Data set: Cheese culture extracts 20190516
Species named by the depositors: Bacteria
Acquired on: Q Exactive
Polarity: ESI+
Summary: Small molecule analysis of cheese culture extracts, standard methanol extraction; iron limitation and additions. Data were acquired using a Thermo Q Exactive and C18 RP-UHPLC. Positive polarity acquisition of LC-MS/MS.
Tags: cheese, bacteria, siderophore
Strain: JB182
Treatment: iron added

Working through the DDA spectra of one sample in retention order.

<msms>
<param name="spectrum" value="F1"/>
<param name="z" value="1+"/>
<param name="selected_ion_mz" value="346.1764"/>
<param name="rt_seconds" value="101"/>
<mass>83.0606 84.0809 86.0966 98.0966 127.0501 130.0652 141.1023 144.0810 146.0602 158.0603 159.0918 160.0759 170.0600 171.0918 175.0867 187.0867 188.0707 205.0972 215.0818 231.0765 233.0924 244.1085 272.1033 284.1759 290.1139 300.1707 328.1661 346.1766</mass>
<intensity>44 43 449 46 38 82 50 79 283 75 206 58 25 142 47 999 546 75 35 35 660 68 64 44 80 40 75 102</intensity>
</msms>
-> C18H24N3O4+; most likely C18H23N3O4 as [M+H]+. No structure assigned. Likely class: Carboxylic acids and derivatives.
Peak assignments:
83.0606: C4H7N2+
84.0809: C5H10N+
86.0966: C5H12N+
98.0966: C6H12N+
130.0652: C9H8N+
141.1023: C7H13N2O+
144.0810: C10H10N+
146.0602: C9H8NO+
158.0603: C10H8NO+
159.0918: C10H11N2+
160.0759: C10H10NO+
171.0918: C11H11N2+
175.0867: C10H11N2O+
187.0867: C11H11N2O+
188.0707: C11H10NO2+
205.0972: C11H13N2O2+
233.0924: C12H13N2O3+
244.1085: C13H14N3O2+
272.1033: C14H14N3O3+ (loss of C4H10O)
284.1759: C17H22N3O+ (loss of CH2O3)
290.1139: C14H16N3O4+ (loss of C4H8)
328.1661: C18H22N3O3+ (loss of H2O)
346.1766: C18H24N3O4+ precursor

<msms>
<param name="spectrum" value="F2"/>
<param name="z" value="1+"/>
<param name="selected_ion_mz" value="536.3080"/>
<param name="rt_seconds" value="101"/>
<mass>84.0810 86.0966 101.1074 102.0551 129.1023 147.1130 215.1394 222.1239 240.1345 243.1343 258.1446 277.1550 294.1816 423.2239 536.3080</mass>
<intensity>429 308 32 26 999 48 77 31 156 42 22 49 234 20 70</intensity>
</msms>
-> C26H42N5O7+; most likely C26H41N5O7 as [M+H]+. No structure assigned.
Ranked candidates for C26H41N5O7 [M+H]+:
0.20 CCC(C)C(N)C(=O)NC(CCC(=O)O)C(=O)NC(CCCCN)C(=O)NC(Cc1ccccc1)C(=O)O (in silico)
0.80 not listed
Peak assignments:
84.0810: C5H10N+
86.0966: C5H12N+
129.1023: C6H13N2O+
147.1130: C6H15N2O2+
215.1394: C10H19N2O3+
240.1345: C11H18N3O3+
243.1343: C11H19N2O4+
277.1550: C15H21N2O3+
294.1816: C15H24N3O3+
536.3080: C26H42N5O7+ precursor

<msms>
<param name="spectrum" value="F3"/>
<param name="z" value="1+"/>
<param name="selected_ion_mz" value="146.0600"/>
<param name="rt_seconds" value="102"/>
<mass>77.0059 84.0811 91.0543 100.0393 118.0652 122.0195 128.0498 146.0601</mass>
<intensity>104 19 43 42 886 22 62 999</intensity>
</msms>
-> Ion formula C9H8NO+; adduct and structure open.
Peak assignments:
91.0543: C7H7+ (loss of C2HNO)
118.0652: C8H8N+ (loss of CO)
128.0498: C9H6N+ (loss of H2O)
146.0601: C9H8NO+ precursor

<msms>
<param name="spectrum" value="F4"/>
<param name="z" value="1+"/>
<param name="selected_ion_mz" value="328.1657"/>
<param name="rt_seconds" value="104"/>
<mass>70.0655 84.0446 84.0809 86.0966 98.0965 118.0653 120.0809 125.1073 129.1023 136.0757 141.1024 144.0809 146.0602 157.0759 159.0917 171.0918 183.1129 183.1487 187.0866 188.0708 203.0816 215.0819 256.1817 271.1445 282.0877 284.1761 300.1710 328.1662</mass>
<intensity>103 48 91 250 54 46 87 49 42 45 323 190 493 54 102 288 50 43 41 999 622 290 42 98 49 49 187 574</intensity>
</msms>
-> Tentative composition C18H22N3O3+.
Peak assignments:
70.0655: C4H8N+
84.0446: C4H6NO+
84.0809: C5H10N+
86.0966: C5H12N+
98.0965: C6H12N+
118.0653: C8H8N+
120.0809: C8H10N+
125.1073: C7H13N2+
129.1023: C6H13N2O+
136.0757: C8H10NO+
141.1024: C7H13N2O+
144.0809: C10H10N+
146.0602: C9H8NO+
157.0759: C10H9N2+
159.0917: C10H11N2+
171.0918: C11H11N2+
183.1129: C9H15N2O2+
187.0866: C11H11N2O+
188.0708: C11H10NO2+
203.0816: C11H11N2O2+
215.0819: C12H11N2O2+
256.1817: C16H22N3+ (loss of C2O3)
271.1445: C16H19N2O2+ (loss of C2H3NO)
284.1761: C17H22N3O+ (loss of CO2)
300.1710: C17H22N3O2+ (loss of CO)
328.1662: C18H22N3O3+ precursor

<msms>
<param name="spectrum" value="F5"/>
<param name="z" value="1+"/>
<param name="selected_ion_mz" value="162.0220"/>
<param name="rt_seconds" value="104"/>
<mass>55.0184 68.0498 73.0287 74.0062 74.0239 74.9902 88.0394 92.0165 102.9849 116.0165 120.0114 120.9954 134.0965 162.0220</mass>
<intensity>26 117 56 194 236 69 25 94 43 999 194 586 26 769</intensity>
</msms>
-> Ion formula C5H8NO3S+; adduct and structure open. Likely class: Carboxylic acids and derivatives.
Peak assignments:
68.0498: C4H6N+ (loss of CH2O3S)
73.0287: C3H5O2+ (loss of C2H3NOS)
74.0062: C2H4NS+ (loss of C3H4O3)
74.0239: C2H4NO2+ (loss of C3H4OS)
74.9902: C2H3OS+ (loss of C3H5NO2)
92.0165: C2H6NOS+ (loss of C3H2O2)
102.9849: C3H3O2S+ (loss of C2H5NO)
116.0165: C4H6NOS+ (loss of CH2O2)
120.0114: C3H6NO2S+ (loss of C2H2O)
120.9954: C3H5O3S+ (loss of C2H3N)
162.0220: C5H8NO3S+ precursor

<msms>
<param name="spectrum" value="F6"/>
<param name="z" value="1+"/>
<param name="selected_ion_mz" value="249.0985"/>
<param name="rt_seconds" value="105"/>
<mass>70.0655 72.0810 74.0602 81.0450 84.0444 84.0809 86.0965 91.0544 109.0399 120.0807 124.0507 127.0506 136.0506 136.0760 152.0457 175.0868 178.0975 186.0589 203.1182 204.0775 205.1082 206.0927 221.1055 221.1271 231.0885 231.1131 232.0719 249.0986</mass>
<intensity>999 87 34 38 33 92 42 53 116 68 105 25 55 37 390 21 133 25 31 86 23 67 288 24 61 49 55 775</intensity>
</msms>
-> Ion formula C11H13N4O3+; adduct and structure open. Likely class: Carboxylic acids and derivatives.
Peak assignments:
70.0655: C4H8N+
84.0809: C5H10N+
91.0544: C7H7+
109.0399: C5H5N2O+
120.0807: C8H10N+
124.0507: C5H6N3O+
136.0506: C6H6N3O+
152.0457: C6H6N3O2+ (loss of C5H7NO)
178.0975: C9H12N3O+ (loss of C2HNO2)
204.0775: C10H10N3O2+ (loss of CH3NO)
206.0927: C10H12N3O2+ (loss of HNCO)
231.0885: C11H11N4O2+ (loss of H2O)
232.0719: C11H10N3O3+ (loss of NH3)
249.0986: C11H13N4O3+ precursor

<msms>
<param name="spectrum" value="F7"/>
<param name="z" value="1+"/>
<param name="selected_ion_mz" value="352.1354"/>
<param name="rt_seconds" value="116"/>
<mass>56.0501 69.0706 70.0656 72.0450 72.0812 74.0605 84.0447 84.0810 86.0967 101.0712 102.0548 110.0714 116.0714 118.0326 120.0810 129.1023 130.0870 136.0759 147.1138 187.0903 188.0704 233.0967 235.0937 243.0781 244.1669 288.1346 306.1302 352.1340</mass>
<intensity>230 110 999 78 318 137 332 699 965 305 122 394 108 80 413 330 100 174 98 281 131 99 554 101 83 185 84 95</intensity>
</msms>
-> Formula only (level 4): C12H21N3O9, [M+H]+.
Peak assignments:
56.0501: C3H6N+
69.0706: C5H9+
70.0656: C4H8N+
72.0450: C3H6NO+
72.0812: C4H10N+
74.0605: C3H8NO+
84.0447: C4H6NO+
84.0810: C5H10N+
86.0967: C5H12N+
101.0712: C4H9N2O+
102.0548: C4H8NO2+
110.0714: C5H8N3+
116.0714: C5H10NO2+
120.0810: C8H10N+
129.1023: C6H13N2O+
130.0870: C6H12NO2+
136.0759: C8H10NO+
147.1138: C6H15N2O2+
188.0704: C11H10NO2+
306.1302: C11H20N3O7+ (loss of CH2O2)
352.1340: C12H22N3O9+ precursor

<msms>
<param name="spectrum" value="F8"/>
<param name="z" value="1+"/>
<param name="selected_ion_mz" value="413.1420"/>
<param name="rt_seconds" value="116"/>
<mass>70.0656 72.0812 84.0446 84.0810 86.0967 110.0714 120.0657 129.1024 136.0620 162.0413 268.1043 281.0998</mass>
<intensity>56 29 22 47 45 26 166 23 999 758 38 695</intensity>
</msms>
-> Neutral formula C15H20N6O8 ([M+H]+); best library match N6-Threonylcarbamoyladenosine, SMILES CC(O)C(NC(=O)Nc1ncnc2c1ncn2C1OC(CO)C(O)C1O)C(=O)O. Belongs to Nucleosides, nucleotides, and analogues > Purine nucleosides.
Peak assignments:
120.0657: C4H10NO3+
136.0620: C5H6N5+ protonated adenine
162.0413: C6H4N5O+
281.0998: C10H13N6O4+
